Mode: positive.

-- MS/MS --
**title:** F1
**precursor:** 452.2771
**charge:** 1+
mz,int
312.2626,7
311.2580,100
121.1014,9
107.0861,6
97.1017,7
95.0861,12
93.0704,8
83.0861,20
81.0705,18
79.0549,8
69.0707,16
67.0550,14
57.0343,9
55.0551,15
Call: Fragments: 311.2580 C19H35O3+, 83.0861 C6H11+, 81.0705 C6H9+, 69.0707 C5H9+, 67.0550 C5H7+, 55.0551 C4H7+. Fragments are those of a lysophosphatidylethanolamine. Mass fits LPE 16:1, C21H42NO7P, as [M+H]+. The chain is known only by its carbons and double bonds. CE 27.5.

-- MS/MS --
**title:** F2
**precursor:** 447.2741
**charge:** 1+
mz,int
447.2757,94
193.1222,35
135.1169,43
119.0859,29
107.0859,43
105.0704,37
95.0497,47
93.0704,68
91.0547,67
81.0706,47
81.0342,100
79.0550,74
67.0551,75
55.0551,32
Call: Fragment formulas: 93.0704 C7H9+, 81.0342 C5H5O+, 79.0550 C6H7+, 67.0551 C5H7+. Composition C26H39O6+; not identified further. CE 27.5.

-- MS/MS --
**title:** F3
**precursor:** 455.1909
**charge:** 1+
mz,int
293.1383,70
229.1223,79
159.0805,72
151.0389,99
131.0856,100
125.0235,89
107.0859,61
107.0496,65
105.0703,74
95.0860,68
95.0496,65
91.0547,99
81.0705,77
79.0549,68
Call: Fragments: 151.0389 C8H7O3+, 131.0856 C10H11+, 125.0235 C6H5O3+, 91.0547 C7H7+. Composition C22H31O10+; not identified further. CE 27.5.

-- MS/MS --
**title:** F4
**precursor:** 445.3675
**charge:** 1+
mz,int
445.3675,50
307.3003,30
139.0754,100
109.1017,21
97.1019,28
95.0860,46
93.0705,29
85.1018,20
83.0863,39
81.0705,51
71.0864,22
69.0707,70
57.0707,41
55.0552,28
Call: Assigned ions: 139.0754 C8H11O2+, 95.0860 C7H11+, 83.0863 C6H11+, 81.0705 C6H9+, 69.0707 C5H9+, 57.0707 C4H9+. Composition C29H49O3+; not identified further. CE 27.5.
Possible structures for C29H48O3 [M+H]+ (probability): 8% Cc1c(C)c2c(c(C=O)c1O)CCC(C)(CCCC(C)CCCC(C)CCCC(C)C)O2; 4% CC(=CCC1=C(C)C(=O)C2(C)OC2(C)C1=O)CCCC(C)CCCC(C)CCCC(C)C; 88% none of these

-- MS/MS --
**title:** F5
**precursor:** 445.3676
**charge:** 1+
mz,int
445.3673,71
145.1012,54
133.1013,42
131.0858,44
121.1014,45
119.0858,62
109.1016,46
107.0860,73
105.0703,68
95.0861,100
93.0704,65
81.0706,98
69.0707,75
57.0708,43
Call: Peaks explained: 95.0861 C7H11+, 81.0706 C6H9+, 69.0707 C5H9+. Composition C29H49O3+; not identified further. CE 27.5.

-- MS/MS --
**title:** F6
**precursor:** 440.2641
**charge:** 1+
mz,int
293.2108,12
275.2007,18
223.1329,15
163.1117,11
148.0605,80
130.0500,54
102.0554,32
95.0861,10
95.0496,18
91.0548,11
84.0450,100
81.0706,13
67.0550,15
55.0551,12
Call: Main product ions: 148.0605 C5H10NO4+, 130.0500 C5H8NO3+, 84.0450 C4H6NO+. Composition C23H38NO7+; not identified further. CE 27.5.

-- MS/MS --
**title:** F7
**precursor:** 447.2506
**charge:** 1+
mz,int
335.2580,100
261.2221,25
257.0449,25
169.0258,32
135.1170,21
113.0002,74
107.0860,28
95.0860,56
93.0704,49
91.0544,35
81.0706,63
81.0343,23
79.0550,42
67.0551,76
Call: Assigned ions: 335.2580 C21H35O3+, 113.0002 CH6O4P+, 81.0706 C6H9+, 67.0551 C5H7+. Likely formula C22H39O7P ([M+H]+, ion C22H40O7P+). Likely class: Glycerophospholipids. CE 27.5.
Possible structures for C22H39O7P [M+H]+ (probability): 11% CCC=CCC=CCC=CCCCCCCCC(=O)OCC(O)COP(=O)(O)OC (in silico); 4% CCC=CCC=CCC=CCCCCCCCC(=O)OC(CO)COP(=O)(O)OC (in silico); 85% none of these

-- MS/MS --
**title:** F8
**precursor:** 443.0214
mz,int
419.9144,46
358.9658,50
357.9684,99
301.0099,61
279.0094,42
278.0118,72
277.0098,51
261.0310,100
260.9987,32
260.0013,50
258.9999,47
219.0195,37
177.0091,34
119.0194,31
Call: Unknown. CE 27.5.

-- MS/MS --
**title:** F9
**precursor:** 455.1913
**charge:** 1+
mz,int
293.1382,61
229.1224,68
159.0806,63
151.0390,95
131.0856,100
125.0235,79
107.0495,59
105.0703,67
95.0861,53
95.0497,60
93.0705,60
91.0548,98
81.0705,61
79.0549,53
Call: Fragment formulas: 131.0856 C10H11+, 91.0548 C7H7+. Composition C22H31O10+; not identified further. CE 27.5.

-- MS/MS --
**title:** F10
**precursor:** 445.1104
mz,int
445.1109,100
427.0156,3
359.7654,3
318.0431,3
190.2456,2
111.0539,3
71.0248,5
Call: No annotation. CE 27.5.

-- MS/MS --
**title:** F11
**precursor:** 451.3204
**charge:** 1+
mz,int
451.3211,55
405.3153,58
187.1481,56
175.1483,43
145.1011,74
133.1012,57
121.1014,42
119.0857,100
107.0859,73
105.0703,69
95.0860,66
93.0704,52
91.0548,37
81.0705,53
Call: Fragment formulas: 405.3153 C29H41O+, 145.1011 C11H13+, 119.0857 C9H11+, 107.0859 C8H11+, 105.0703 C8H9+, 95.0860 C7H11+. Composition C30H43O3+; not identified further. CE 27.5.

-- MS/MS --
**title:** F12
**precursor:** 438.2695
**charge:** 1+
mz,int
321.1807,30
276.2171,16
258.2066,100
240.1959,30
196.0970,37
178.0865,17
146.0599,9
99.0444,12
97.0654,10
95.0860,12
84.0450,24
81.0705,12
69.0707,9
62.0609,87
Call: Peaks explained: 258.2066 C14H28NO3+, 62.0609 C2H8NO+. Likely formula C20H39NO9 ([M+H]+, ion C20H40NO9+). Likely class: Fatty Acyls. CE 27.5.

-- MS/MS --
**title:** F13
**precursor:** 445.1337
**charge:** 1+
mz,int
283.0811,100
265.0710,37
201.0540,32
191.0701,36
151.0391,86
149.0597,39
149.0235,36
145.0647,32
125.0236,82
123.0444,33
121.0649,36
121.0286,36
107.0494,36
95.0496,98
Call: Main product ions: 283.0811 C13H15O7+, 265.0710 C13H13O6+, 151.0391 C8H7O3+, 149.0597 C9H9O2+, 125.0236 C6H5O3+, 95.0496 C6H7O+. Likely formula C19H24O12 ([M+H]+, ion C19H25O12+). CE 27.5.

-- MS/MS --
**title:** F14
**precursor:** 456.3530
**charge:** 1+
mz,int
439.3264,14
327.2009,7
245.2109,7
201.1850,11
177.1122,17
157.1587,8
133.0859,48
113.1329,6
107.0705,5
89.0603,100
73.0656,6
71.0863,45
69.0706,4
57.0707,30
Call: Fragments: 133.0859 C6H13O3+, 89.0603 C4H9O2+. Likely formula C22H46O8 ([M+NH4]+, ion C22H50NO8+). Likely class: Organooxygen compounds. CE 27.5.
Possible structures for C22H46O8 [M+NH4]+ (probability): 47% CCCCCCCCOCCOCCOCCOCCOCCOCCOCCO; 9% CCCCC(CC)COCCOCCOCCOCCOCCOCCOCCO; 44% none of these

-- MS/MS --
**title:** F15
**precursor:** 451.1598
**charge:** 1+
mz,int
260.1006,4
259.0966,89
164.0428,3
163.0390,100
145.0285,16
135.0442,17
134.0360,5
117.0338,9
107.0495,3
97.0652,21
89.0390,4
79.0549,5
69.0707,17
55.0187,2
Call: Fragments: 259.0966 C15H15O4+, 163.0390 C9H7O3+, 97.0652 C6H9O+. Likely formula C22H26O10 ([M+H]+, ion C22H27O10+). CE 27.5.

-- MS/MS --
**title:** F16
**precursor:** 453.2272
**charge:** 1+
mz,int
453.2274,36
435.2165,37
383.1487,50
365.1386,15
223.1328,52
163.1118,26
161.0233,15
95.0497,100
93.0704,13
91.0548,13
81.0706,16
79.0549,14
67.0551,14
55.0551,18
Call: Main product ions: 223.1328 C13H19O3+, 95.0497 C6H7O+. Composition C27H33O6+; not identified further. CE 27.5.

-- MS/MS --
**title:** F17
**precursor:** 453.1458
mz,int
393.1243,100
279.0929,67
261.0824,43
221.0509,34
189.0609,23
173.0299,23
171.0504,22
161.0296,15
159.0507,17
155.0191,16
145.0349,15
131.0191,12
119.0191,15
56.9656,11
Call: Unassigned. CE 27.5.

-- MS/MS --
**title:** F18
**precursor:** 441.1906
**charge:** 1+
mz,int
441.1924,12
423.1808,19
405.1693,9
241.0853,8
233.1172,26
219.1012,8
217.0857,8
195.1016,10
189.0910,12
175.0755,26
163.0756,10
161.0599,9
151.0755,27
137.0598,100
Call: Fragments: 233.1172 C14H17O3+, 151.0755 C9H11O2+, 137.0598 C8H9O2+. Composition C25H29O7+; not identified further. CE 27.5.

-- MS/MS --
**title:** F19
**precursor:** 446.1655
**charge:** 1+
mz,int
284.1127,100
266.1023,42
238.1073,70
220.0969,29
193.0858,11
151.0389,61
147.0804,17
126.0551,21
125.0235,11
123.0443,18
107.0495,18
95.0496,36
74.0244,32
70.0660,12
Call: Main product ions: 284.1127 C13H18NO6+, 266.1023 C13H16NO5+, 238.1073 C12H16NO4+, 151.0389 C8H7O3+. Composition C19H28NO11+; not identified further. CE 27.5.

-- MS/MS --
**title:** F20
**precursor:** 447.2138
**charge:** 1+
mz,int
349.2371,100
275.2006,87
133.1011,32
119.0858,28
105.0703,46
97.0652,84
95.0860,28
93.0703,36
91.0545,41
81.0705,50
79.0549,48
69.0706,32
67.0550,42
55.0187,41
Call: Main product ions: 349.2371 C21H33O4+, 275.2006 C18H27O2+, 97.0652 C6H9O+, 81.0705 C6H9+. Formula only (level 4): C23H36O6, [M+K]+. CE 27.5.

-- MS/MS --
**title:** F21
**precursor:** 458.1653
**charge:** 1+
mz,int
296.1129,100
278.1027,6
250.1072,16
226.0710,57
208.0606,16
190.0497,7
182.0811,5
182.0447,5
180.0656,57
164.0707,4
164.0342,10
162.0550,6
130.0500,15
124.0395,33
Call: Fragment formulas: 296.1129 C14H18NO6+, 226.0710 C10H12NO5+, 180.0656 C9H10NO3+, 124.0395 C6H6NO2+. Best ion formula, uncertain: C20H28NO11+. CE 27.5.

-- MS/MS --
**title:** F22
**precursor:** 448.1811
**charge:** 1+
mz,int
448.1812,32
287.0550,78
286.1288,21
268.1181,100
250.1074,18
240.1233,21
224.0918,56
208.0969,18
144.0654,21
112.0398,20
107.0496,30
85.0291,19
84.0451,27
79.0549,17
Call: Fragments: 286.1288 C13H20NO6+, 268.1181 C13H18NO5+, 224.0918 C11H14NO4+, 144.0654 C6H10NO3+, 107.0496 C7H7O+, 84.0451 C4H6NO+. Composition C19H30NO11+; not identified further. CE 27.5.

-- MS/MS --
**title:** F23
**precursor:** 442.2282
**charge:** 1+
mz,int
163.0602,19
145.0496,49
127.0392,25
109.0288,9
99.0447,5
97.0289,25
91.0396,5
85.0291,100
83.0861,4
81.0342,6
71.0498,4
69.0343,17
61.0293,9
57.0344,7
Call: Assigned ions: 145.0496 C6H9O4+, 127.0392 C6H7O3+, 97.0289 C5H5O2+, 85.0291 C4H5O2+. Likely formula C18H32O11 ([M+NH4]+, ion C18H36NO11+). Likely class: Fatty Acyls. CE 27.5.

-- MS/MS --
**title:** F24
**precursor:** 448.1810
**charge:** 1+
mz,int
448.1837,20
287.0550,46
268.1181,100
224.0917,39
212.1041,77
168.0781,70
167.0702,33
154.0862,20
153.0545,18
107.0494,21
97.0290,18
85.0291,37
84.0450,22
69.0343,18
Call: Fragment formulas: 268.1181 C13H18NO5+, 224.0917 C11H14NO4+, 167.0702 C9H11O3+, 107.0494 C7H7O+, 85.0291 C4H5O2+, 84.0450 C4H6NO+. Best ion formula, uncertain: C19H30NO11+. CE 27.5.

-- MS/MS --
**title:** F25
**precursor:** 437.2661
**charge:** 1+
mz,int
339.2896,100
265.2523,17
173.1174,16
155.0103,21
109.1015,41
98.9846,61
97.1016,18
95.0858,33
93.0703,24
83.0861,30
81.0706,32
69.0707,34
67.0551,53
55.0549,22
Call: Peaks explained: 339.2896 C21H39O3+, 109.1015 C8H13+, 98.9846 H4O4P+, 95.0858 C7H11+, 69.0707 C5H9+, 67.0551 C5H7+. Likely formula C21H41O7P ([M+H]+, ion C21H42O7P+). Likely class: Glycerophospholipids. CE 27.5.

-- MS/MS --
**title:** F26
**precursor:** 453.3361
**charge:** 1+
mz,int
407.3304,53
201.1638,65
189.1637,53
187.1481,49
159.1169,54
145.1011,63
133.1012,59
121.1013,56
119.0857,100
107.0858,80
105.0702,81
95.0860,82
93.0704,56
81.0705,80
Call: Fragment formulas: 119.0857 C9H11+, 105.0702 C8H9+, 95.0860 C7H11+. Composition C30H45O3+; not identified further. CE 27.5.

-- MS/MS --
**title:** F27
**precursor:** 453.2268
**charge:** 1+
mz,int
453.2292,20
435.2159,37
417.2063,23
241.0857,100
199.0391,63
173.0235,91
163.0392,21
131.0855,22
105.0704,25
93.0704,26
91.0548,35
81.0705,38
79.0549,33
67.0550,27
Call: Assigned ions: 241.0857 C15H13O3+, 199.0391 C12H7O3+, 81.0705 C6H9+. Composition C27H33O6+; not identified further. CE 27.5.

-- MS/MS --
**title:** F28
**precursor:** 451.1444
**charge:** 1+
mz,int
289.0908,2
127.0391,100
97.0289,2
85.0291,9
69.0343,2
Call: Fragment formulas: 127.0391 C6H7O3+, 85.0291 C4H5O2+. Composition C18H27O13+; not identified further. CE 27.5.

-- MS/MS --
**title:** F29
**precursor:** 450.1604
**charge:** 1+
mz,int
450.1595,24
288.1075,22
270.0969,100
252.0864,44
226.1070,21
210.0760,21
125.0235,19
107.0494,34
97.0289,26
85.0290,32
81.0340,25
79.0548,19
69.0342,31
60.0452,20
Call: Peaks explained: 270.0969 C12H16NO6+, 252.0864 C12H14NO5+, 107.0494 C7H7O+, 97.0289 C5H5O2+, 85.0290 C4H5O2+, 69.0342 C4H5O+. Composition C18H28NO12+; not identified further. CE 27.5.

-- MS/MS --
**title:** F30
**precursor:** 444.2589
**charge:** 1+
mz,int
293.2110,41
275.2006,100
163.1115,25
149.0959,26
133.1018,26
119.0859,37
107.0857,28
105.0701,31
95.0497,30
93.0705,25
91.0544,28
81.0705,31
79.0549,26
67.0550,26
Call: Peaks explained: 293.2110 C18H29O3+, 275.2006 C18H27O2+, 119.0859 C9H11+, 105.0701 C8H9+, 95.0497 C6H7O+, 81.0705 C6H9+. Likely formula C22H34O8 ([M+NH4]+, ion C22H38NO8+). CE 27.5.

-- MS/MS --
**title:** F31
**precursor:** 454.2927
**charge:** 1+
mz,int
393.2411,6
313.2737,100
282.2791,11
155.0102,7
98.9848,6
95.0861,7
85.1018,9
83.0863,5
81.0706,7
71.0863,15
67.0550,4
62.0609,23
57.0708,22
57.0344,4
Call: Peaks explained: 313.2737 C19H37O3+, 62.0609 C2H8NO+. Fragments are those of a lysophosphatidylethanolamine. Mass fits LPE 16:0, C21H44NO7P, as [M+H]+. Branching and the place of the chain on the backbone are not determined. CE 27.5.

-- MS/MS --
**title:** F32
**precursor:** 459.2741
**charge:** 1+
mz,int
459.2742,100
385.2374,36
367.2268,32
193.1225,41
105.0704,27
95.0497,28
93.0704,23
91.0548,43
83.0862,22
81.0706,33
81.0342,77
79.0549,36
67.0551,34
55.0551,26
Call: Peaks explained: 91.0548 C7H7+, 81.0342 C5H5O+. Composition C27H39O6+; not identified further. CE 27.5.

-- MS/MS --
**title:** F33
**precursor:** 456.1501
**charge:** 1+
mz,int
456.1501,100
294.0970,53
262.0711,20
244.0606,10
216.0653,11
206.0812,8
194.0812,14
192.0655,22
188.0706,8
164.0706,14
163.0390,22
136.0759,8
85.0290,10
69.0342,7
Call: Peaks explained: 294.0970 C14H16NO6+, 192.0655 C10H10NO3+, 163.0390 C9H7O3+. Best ion formula, uncertain: C20H26NO11+. CE 27.5.

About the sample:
Species named by the depositors: Lonicera japonica
MS platform: Q Exactive
Data set: Reference metabolome of Lonicera japonica, several tissues, redundant spectra removed
